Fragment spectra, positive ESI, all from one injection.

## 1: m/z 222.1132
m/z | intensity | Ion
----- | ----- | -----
58.066 | 57 | C3H8N+
59.073 | 8 | 
66.955 | 3 | 
82.047 | 4 | 
91.054 | 44 | C7H7+
107.049 | 11 | C7H7O+
118.041 | 19 | C8H6O+•
119.049 | 53 | C8H7O+
135.044 | 39 | C8H7O2+
163.039 | 16 | C9H7O3+
178.123 | 31 | C11H16NO+
222.113 | 100 | C12H16NO3+ (precursor)
Assignment: Ion formula C12H16NO3+; adduct and structure open. Retention 5.7 min.

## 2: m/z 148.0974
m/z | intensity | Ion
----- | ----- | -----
58.065 | 7 | C3H8N+
58.976 | 4 | 
65.038 | 5 | C5H5+
102.092 | 22 | C5H12NO+
102.967 | 5 | 
104.892 | 7 | 
120.965 | 6 | 
148.097 | 100 | C6H14NO3+ (precursor)
Assignment: Ion formula C6H14NO3+; adduct and structure open. Retention 5.7 min.

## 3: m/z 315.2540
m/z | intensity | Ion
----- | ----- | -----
55.055 | 8 | C4H7+
57.070 | 9 | C4H9+ (*CCCC)
67.055 | 9 | C5H7+
69.070 | 39 | C5H9+
79.054 | 10 | C6H7+
81.070 | 24 | C6H9+
83.049 | 4 | C5H7O+
93.070 | 26 | C7H9+
95.086 | 11 | C7H11+
97.065 | 13 | C6H9O+
97.101 | 14 | C7H13+
107.085 | 5 | C8H11+
111.117 | 7 | C8H15+
121.101 | 48 | C9H13+
128.890 | 4 | 
139.112 | 56 | C9H15O+
149.096 | 8 | C10H13O+
157.122 | 5 | C9H17O2+ (*CCCCC(=O)OCCCC)
185.118 | 7 | C10H17O3+
188.117 | 5 | 
203.128 | 100 | C10H19O4+
259.190 | 43 | C14H27O4+ (*OC(=O)CCCCCCCCC(=O)OCCCC)
Assignment: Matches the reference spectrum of Dibutyl sebacate. Formula C18H34O4, ion [M+H]+, structure CCCCOC(=O)CCCCCCCCC(=O)OCCCC. Retention 5.7 min.

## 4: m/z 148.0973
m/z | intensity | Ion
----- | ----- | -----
54.920 | 4 | 
58.066 | 6 | C3H8N+
59.073 | 5 | 
60.081 | 6 | C3H10N+
102.092 | 19 | C5H12NO+
120.965 | 6 | 
121.029 | 9 | 
148.097 | 100 | C6H14NO3+ (precursor)
Assignment: Ion formula C6H14NO3+; adduct and structure open. Retention 5.7 min.

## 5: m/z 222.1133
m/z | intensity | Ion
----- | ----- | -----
58.065 | 47 | C3H8N+
59.073 | 7 | 
60.081 | 3 | C3H10N+
91.054 | 37 | C7H7+
107.049 | 13 | C7H7O+
116.893 | 3 | 
118.042 | 15 | C8H6O+•
119.049 | 46 | C8H7O+
135.044 | 40 | C8H7O2+
135.081 | 3 | C9H11O+
163.039 | 13 | C9H7O3+
178.123 | 26 | C11H16NO+
222.113 | 100 | C12H16NO3+ (precursor)
Assignment: Ion formula C12H16NO3+; adduct and structure open. Retention 5.7 min.

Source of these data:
Sample origin: Homo sapiens
MS platform: Q Exactive
Run details: clinical group: cystic fibrosis
Title: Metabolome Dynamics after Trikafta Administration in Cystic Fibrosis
